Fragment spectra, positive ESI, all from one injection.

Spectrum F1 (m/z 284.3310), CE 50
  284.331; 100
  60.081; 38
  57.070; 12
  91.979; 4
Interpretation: Ion C19H42N+, likely [M]+ of C19H42N; structure open. Class: Organonitrogen compounds. (p = 0.98). Observed at 49 s.
Candidates for C19H42N [M]+, with the chance of each: cetrimonium, CCCCCCCCCCCCCCCC[N+](C)(C)C (17%); not listed (83%)
Peak formulas, by exact mass: 57.070 C4H9+; 60.081 C3H10N+; 284.331 precursor

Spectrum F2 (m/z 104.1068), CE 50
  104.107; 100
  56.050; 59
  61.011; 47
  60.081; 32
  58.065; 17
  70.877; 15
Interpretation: Ion formula C5H14NO+; adduct and structure open. (p = 0.98). Observed at 72 s.
Peak formulas, by exact mass: 56.050 C3H6N+ (loss of C2H8O); 58.065 C3H8N+ (loss of C2H6O); 60.081 C3H10N+ (loss of C2H4O); 104.107 precursor

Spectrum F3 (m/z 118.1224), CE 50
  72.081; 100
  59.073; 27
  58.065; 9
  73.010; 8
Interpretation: Ion formula C6H16NO+; adduct and structure open. (p = 1.00). Observed at 111 s.
Candidates for C6H16NO [M]+, with the chance of each: 2-methylcholine, CC(O)C[N+](C)(C)C (10%); not listed (90%)
Peak formulas, by exact mass: 58.065 C3H8N+ (loss of C3H8O); 72.081 C4H10N+ (loss of C2H6O)

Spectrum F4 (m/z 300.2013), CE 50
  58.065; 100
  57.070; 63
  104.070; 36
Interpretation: Ion formula C12H30NO7+; adduct and structure open. Another ion of the same compound would help confirm this. (p = 0.92). Observed at 93 s.
Peak formulas, by exact mass: 57.070 C4H9+

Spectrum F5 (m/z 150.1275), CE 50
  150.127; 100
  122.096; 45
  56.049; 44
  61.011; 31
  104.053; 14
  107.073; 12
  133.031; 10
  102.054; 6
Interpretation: Ion formula C10H16N+; adduct and structure open. (p = 0.99). Observed at 562 s.
Peak formulas, by exact mass: 56.049 C3H6N+ (loss of C7H10); 107.073 C7H9N+•; 122.096 C8H12N+ (loss of C2H4); 150.127 precursor

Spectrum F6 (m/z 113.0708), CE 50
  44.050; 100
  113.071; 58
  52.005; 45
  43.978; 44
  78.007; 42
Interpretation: Ion formula C5H9N2O+; adduct and structure open. (p = 0.94). Observed at 616 s.
Peak formulas, by exact mass: 44.050 C2H6N+ (loss of C3H3NO); 52.005 C2N2+•; 113.071 precursor

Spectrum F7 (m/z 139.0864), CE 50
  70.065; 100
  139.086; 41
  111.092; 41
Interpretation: Ion formula C7H11N2O+; adduct and structure open. Another ion of the same compound would help confirm this. (p = 0.98). Observed at 475 s.
Peak formulas, by exact mass: 70.065 C4H8N+ (loss of C3H3NO); 111.092 C6H11N2+ (loss of CO); 139.086 precursor

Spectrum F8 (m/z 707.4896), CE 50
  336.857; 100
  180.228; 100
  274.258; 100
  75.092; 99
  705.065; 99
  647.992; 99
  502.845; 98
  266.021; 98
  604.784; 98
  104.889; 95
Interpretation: No confident match or formula. Observed at 158 s.

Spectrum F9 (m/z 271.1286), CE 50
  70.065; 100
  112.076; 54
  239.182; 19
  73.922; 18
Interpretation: Ion formula C12H19N2O5+; adduct and structure open. Class: Carboxylic acids and derivatives. (p = 0.90). Observed at 488 s.
Peak formulas, by exact mass: 70.065 C4H8N+; 112.076 C6H10NO+

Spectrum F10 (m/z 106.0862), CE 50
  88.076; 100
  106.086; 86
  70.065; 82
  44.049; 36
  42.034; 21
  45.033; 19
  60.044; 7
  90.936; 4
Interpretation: Diethanolamine, C4H11NO2, [M+H]+, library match (level 2). SMILES OCCNCCO. Observed at 414 s.
Peak formulas, by exact mass: 42.034 C2H4N+ (loss of C2H8O2); 44.049 C2H6N+ (loss of C2H6O2); 45.033 C2H5O+ (loss of C2H7NO); 70.065 C4H8N+ (loss of 2 H2O); 88.076 C4H10NO+ (loss of H2O); 106.086 precursor

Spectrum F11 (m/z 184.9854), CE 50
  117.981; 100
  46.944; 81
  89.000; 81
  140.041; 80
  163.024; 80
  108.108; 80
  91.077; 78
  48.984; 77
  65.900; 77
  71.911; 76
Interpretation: Unknown. Observed at 254 s.

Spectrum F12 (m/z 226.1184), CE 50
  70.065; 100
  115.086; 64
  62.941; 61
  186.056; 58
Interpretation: Ion formula C10H16N3O3+; adduct and structure open. Another ion of the same compound would help confirm this. (p = 0.98). Observed at 596 s.
Peak formulas, by exact mass: 70.065 C4H8N+; 115.086 C5H11N2O+

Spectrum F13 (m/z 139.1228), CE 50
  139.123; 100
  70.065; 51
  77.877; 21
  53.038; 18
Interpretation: Ion formula C8H15N2+; adduct and structure open. (p = 0.99). Observed at 470 s.
Peak formulas, by exact mass: 53.038 C4H5+ (loss of C4H10N2); 70.065 C4H8N+ (loss of C4H7N); 139.123 precursor

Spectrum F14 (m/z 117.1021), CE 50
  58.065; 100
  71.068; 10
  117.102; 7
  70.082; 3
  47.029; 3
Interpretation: Ion formula C5H13N2O+; adduct and structure open. (p = 0.99). Observed at 303 s.
Candidates for C5H12N2O [M+H]+, with the chance of each: 1-amino-3-(dimethylamino)propan-2-one, CN(C)CC(=O)CN (5%); 2-(dimethylamino)-N-methylacetamide, CNC(=O)CN(C)C (5%); not listed (90%)
Peak formulas, by exact mass: 58.065 C3H8N+ (loss of C2H5NO); 117.102 precursor

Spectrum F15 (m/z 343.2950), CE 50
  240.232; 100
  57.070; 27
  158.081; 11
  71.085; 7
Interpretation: Ion formula C19H39N2O3+; adduct and structure open. (p = 1.00). Observed at 102 s.
Peak formulas, by exact mass: 57.070 C4H9+; 71.085 C5H11+; 158.081 C7H12NO3+; 240.232 C15H30NO+

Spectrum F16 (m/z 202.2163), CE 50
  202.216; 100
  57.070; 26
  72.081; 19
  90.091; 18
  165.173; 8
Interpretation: Ion formula C12H28NO+; adduct and structure open. (p = 1.00). Observed at 94 s.
Peak formulas, by exact mass: 57.070 C4H9+; 72.081 C4H10N+; 90.091 C4H12NO+; 202.216 precursor

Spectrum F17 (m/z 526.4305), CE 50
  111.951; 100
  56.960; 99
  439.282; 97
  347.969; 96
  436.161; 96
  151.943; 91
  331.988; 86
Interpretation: Not annotated. Observed at 337 s.

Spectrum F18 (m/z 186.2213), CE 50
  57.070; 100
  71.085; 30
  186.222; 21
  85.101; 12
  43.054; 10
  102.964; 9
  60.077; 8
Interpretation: Ion formula C12H28N+; adduct and structure open. (p = 1.00). Observed at 94 s.
Peak formulas, by exact mass: 43.054 C3H7+; 57.070 C4H9+; 71.085 C5H11+; 85.101 C6H13+; 186.222 precursor

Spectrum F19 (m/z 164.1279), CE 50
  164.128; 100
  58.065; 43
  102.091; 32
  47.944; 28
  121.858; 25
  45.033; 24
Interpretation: Ion formula C7H18NO3+; adduct and structure open. (p = 0.97). Observed at 346 s.
Peak formulas, by exact mass: 45.033 C2H5O+; 58.065 C3H8N+; 102.091 C5H12NO+ (loss of C2H6O2); 164.128 precursor

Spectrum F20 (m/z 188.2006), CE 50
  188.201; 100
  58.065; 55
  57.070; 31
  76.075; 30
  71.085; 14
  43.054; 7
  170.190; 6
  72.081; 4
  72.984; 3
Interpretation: Ion C11H26NO+, likely [M+H]+ of C11H25NO; structure open. (p = 0.99). Observed at 94 s.
Peak formulas, by exact mass: 43.054 C3H7+; 57.070 C4H9+; 58.065 C3H8N+; 71.085 C5H11+; 72.081 C4H10N+; 76.075 C3H10NO+; 170.190 C11H24N+ (loss of H2O); 188.201 precursor

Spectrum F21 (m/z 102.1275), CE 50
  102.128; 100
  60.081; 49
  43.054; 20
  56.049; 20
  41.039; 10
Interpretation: Ion formula C6H16N+; adduct and structure open. (p = 1.00). Observed at 103 s.
Peak formulas, by exact mass: 41.039 C3H5+ (loss of C3H11N); 43.054 C3H7+ (loss of C3H9N); 60.081 C3H10N+ (loss of C3H6); 102.128 precursor

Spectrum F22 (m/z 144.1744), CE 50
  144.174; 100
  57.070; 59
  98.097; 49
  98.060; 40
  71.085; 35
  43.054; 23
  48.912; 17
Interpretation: Ion formula C9H22N+; adduct and structure open. (p = 0.99). Observed at 95 s.
Peak formulas, by exact mass: 43.054 C3H7+; 57.070 C4H9+ (loss of C5H13N); 71.085 C5H11+ (loss of C4H11N); 144.174 precursor

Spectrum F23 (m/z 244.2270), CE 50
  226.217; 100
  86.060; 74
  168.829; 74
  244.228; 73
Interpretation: Ion formula C14H30NO2+; adduct and structure open. (p = 0.93). Observed at 53 s.
Peak formulas, by exact mass: 86.060 C4H8NO+; 226.217 C14H28NO+ (loss of H2O); 244.228 precursor

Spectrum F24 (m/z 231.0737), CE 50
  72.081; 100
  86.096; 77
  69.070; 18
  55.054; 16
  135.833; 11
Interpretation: Ion formula C10H12N2NaO3+; adduct and structure open. Another ion of the same compound would help confirm this. (p = 0.98). Observed at 515 s.
Peak formulas, by exact mass: 55.054 C4H7+; 69.070 C5H9+; 72.081 C4H10N+

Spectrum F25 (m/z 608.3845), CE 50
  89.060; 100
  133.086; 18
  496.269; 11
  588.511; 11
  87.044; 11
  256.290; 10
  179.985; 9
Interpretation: HO-PEG13-OH, OCCOCCOCCOCCOCCOCCOCCOCCOCCOCCOCCOCCOCCO; C26H54O14, [M+NH4]+. No standard was run. (p = 0.93). Observed at 51 s.
Candidates for C26H54O14 [M+NH4]+, with the chance of each: HO-PEG13-OH, OCCOCCOCCOCCOCCOCCOCCOCCOCCOCCOCCOCCOCCO (93%); not listed (7%)
Peak formulas, by exact mass: 87.044 C4H7O2+; 89.060 C4H9O2+ (piece *CCOCCO); 133.086 C6H13O3+ (piece *CCOCCOCCO)

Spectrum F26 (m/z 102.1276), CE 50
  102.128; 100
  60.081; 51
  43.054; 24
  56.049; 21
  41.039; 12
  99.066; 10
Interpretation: Ion formula C6H16N+; adduct and structure open. (p = 1.00). Observed at 53 s.
Peak formulas, by exact mass: 41.039 C3H5+ (loss of C3H11N); 43.054 C3H7+ (loss of C3H9N); 60.081 C3H10N+ (loss of C3H6); 102.128 precursor

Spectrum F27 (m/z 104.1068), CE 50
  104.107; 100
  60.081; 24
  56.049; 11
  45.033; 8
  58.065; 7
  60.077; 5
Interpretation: Ion formula C5H14NO+; adduct and structure open. (p = 1.00). Observed at 214 s.
Peak formulas, by exact mass: 45.033 C2H5O+ (loss of C3H9N); 56.049 C3H6N+ (loss of C2H8O); 58.065 C3H8N+ (loss of C2H6O); 60.081 C3H10N+ (loss of C2H4O); 104.107 precursor

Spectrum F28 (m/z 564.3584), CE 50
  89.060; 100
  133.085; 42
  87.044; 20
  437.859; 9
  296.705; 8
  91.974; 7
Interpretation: dodecaethylene glycol, OCCOCCOCCOCCOCCOCCOCCOCCOCCOCCOCCOCCO; C24H50O13, [M+NH4]+. No standard was run. (p = 0.94). Observed at 51 s.
Candidates for C24H50O13 [M+NH4]+, with the chance of each: dodecaethylene glycol, OCCOCCOCCOCCOCCOCCOCCOCCOCCOCCOCCOCCO (94%); not listed (6%)
Peak formulas, by exact mass: 87.044 C4H7O2+; 89.060 C4H9O2+ (piece *CCOCCO); 133.085 C6H13O3+ (piece *CCOCCOCCO)

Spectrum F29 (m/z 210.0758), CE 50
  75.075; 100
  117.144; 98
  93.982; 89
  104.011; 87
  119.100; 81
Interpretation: Unknown. Observed at 489 s.

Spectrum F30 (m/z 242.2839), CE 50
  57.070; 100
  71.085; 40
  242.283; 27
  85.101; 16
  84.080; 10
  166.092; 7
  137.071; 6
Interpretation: Ion formula C16H36N+; adduct and structure open. Class: Organonitrogen compounds. (p = 1.00). Observed at 94 s.
Peak formulas, by exact mass: 57.070 C4H9+; 71.085 C5H11+; 85.101 C6H13+; 242.283 precursor

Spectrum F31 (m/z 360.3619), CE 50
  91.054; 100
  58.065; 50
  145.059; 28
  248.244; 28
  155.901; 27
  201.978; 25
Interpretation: Ion formula C25H46N+; adduct and structure open. (p = 0.99). Observed at 83 s.
Peak formulas, by exact mass: 58.065 C3H8N+; 91.054 C7H7+

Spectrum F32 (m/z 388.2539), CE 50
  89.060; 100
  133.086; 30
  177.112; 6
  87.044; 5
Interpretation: Octaethylene glycol, OCCOCCOCCOCCOCCOCCOCCOCCO; C16H34O9, [M+NH4]+. No standard was run. (p = 0.91). Observed at 51 s.
Candidates for C16H34O9 [M+NH4]+, with the chance of each: Octaethylene glycol, OCCOCCOCCOCCOCCOCCOCCOCCO (91%); not listed (9%)
Peak formulas, by exact mass: 87.044 C4H7O2+; 89.060 C4H9O2+ (piece *CCOCCO); 133.086 C6H13O3+ (piece *CCOCCOCCO); 177.112 C8H17O4+ (piece *CCOCCOCCOCCO)

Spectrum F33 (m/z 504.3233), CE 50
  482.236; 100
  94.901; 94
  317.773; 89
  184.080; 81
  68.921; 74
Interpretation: Not annotated. Observed at 93 s.

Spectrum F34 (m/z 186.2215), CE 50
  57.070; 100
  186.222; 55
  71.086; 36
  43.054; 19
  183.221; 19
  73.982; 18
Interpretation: Ion formula C12H28N+; adduct and structure open. May be an in-source fragment. (p = 1.00). Observed at 52 s.
Peak formulas, by exact mass: 43.054 C3H7+; 57.070 C4H9+; 71.086 C5H11+; 186.222 precursor

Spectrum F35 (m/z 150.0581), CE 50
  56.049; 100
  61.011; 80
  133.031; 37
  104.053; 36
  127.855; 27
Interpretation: Ion C5H12NO2S+, likely [M+H]+ of C5H11NO2S; structure open. (p = 0.77). Observed at 213 s.
Candidates for C5H11NO2S [M+H]+, with the chance of each: Methionine, CSCCC(N)C(=O)O (32%); not listed (68%)
Peak formulas, by exact mass: 56.049 C3H6N+ (loss of C2H6O2S); 61.011 C2H5S+ (loss of C3H7NO2); 104.053 C4H10NS+ (loss of CH2O2); 133.031 C5H9O2S+ (loss of NH3)

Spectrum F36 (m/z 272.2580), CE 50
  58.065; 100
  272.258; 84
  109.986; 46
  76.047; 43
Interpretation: Ion formula C16H34NO2+; adduct and structure open. (p = 1.00). Observed at 95 s.
Candidates for C16H33NO2 [M+H]+, with the chance of each: 2-(Dodecyldimethylammonio)acetate, CCCCCCCCCCCC[N+](C)(C)CC(=O)[O-] (25%); not listed (75%)
Peak formulas, by exact mass: 58.065 C3H8N+; 272.258 precursor

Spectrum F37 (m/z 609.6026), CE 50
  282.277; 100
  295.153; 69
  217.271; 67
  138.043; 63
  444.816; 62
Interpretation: No annotation. Observed at 245 s.

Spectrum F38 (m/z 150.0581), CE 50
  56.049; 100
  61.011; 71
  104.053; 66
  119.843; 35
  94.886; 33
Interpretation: Ion C5H12NO2S+, likely [M+H]+ of C5H11NO2S; structure open. (p = 0.83). Observed at 273 s.
Candidates for C5H11NO2S [M+H]+, with the chance of each: Methionine, CSCCC(N)C(=O)O (32%); not listed (68%)
Peak formulas, by exact mass: 56.049 C3H6N+ (loss of C2H6O2S); 61.011 C2H5S+ (loss of C3H7NO2); 104.053 C4H10NS+ (loss of CH2O2)

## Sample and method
Mass spectrometer: Thermo Orbitrap Exploris 240
Run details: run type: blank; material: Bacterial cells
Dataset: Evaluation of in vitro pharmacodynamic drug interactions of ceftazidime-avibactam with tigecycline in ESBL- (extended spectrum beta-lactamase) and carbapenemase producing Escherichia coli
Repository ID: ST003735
